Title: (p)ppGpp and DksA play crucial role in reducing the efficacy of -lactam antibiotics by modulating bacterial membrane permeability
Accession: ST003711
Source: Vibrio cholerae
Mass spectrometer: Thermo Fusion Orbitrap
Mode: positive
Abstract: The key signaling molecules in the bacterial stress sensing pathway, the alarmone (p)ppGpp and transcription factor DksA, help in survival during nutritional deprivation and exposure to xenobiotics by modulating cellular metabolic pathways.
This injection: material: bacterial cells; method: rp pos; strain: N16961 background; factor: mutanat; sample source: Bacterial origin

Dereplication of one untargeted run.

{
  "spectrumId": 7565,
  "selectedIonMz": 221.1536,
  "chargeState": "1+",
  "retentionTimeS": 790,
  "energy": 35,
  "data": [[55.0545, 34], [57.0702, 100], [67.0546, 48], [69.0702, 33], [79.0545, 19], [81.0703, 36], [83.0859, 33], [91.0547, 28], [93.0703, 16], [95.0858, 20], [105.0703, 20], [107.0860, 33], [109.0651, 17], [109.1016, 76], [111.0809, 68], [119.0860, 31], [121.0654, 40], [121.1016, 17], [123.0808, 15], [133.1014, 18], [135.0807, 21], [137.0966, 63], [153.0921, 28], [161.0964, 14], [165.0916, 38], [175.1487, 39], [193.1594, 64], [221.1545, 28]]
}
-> The ion is C14H21O2+. (p = 1.00).
Peak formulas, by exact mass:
  221.1545 C14H21O2+ precursor
  193.1594 C13H21O+ (loss of CO)
  175.1487 C13H19+ (loss of CH2O2)
  165.0916 C10H13O2+ (loss of C4H8)
  161.0964 C11H13O+ (loss of C3H8O)
  153.0921 C9H13O2+ (loss of C5H8)
  137.0966 C9H13O+ (loss of C5H8O)
  135.0807 C9H11O+ (loss of C5H10O)
  133.1014 C10H13+ (loss of C4H8O2)
  123.0808 C8H11O+ (loss of C6H10O)
  121.1016 C9H13+
  121.0654 C8H9O+
  119.0860 C9H11+
  111.0809 C7H11O+
  109.1016 C8H13+
  109.0651 C7H9O+
  107.0860 C8H11+
  105.0703 C8H9+
  95.0858 C7H11+
  93.0703 C7H9+
  91.0547 C7H7+
  83.0859 C6H11+
  81.0703 C6H9+
  79.0545 C6H7+
  69.0702 C5H9+
  67.0546 C5H7+
  57.0702 C4H9+
  55.0545 C4H7+

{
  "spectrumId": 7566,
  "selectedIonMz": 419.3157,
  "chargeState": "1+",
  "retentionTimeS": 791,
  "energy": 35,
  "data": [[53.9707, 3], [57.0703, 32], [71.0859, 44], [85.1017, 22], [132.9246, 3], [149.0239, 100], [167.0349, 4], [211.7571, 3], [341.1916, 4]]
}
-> Formula only (level 4): C26H42O4, [M+H]+.
Peak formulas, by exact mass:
  167.0349 C8H7O4+
  149.0239 C8H5O3+
  85.1017 C6H13+
  71.0859 C5H11+
  57.0703 C4H9+

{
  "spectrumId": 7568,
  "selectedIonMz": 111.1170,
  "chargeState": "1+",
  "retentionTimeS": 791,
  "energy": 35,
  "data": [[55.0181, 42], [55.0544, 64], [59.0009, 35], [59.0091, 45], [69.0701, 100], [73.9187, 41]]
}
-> The ion is C8H15+. (p = 1.00).
Peak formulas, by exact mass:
  69.0701 C5H9+ (loss of C3H6)
  55.0544 C4H7+ (loss of C4H8)
Candidates, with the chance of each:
  1-Octen-3-ol, C=CC(O)CCCCC as [M+H-H2O]+ (0.28)
  octan-3-one, CCCCCC(=O)CC as [M+H-H2O]+ (0.05)
  1,1-dimethyl-2-propylidenecyclopropane, CCC=C1CC1(C)C as [M+H]+ (0.03)
  something else (0.64)

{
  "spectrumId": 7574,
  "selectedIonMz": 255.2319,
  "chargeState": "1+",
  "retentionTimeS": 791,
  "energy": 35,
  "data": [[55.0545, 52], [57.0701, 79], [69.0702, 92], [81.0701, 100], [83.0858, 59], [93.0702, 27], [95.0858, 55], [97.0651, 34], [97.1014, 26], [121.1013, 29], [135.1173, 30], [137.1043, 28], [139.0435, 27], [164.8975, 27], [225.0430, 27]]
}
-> The ion is C16H31O2+. (p = 1.00).
Peak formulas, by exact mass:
  135.1173 C10H15+
  121.1013 C9H13+
  97.1014 C7H13+
  97.0651 C6H9O+
  95.0858 C7H11+
  93.0702 C7H9+
  83.0858 C6H11+
  81.0701 C6H9+
  69.0702 C5H9+
  57.0701 C4H9+
  55.0545 C4H7+

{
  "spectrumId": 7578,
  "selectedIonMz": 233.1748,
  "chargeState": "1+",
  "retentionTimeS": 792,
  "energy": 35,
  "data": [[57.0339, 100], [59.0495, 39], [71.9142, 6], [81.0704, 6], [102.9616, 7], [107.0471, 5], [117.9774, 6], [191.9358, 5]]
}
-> The ion is C12H25O4+. (p = 0.98).
Peak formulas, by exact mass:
  81.0704 C6H9+
  59.0495 C3H7O+
  57.0339 C3H5O+
Candidates, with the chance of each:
  C=CCOCC(C)OCC(C)OCC(C)O as [M+H]+ (0.05)
  Tetrapropylene glycol, CC(O)COC(C)COC(C)COC(C)CO as [M+H-H2O]+ (0.05)
  something else (0.90)
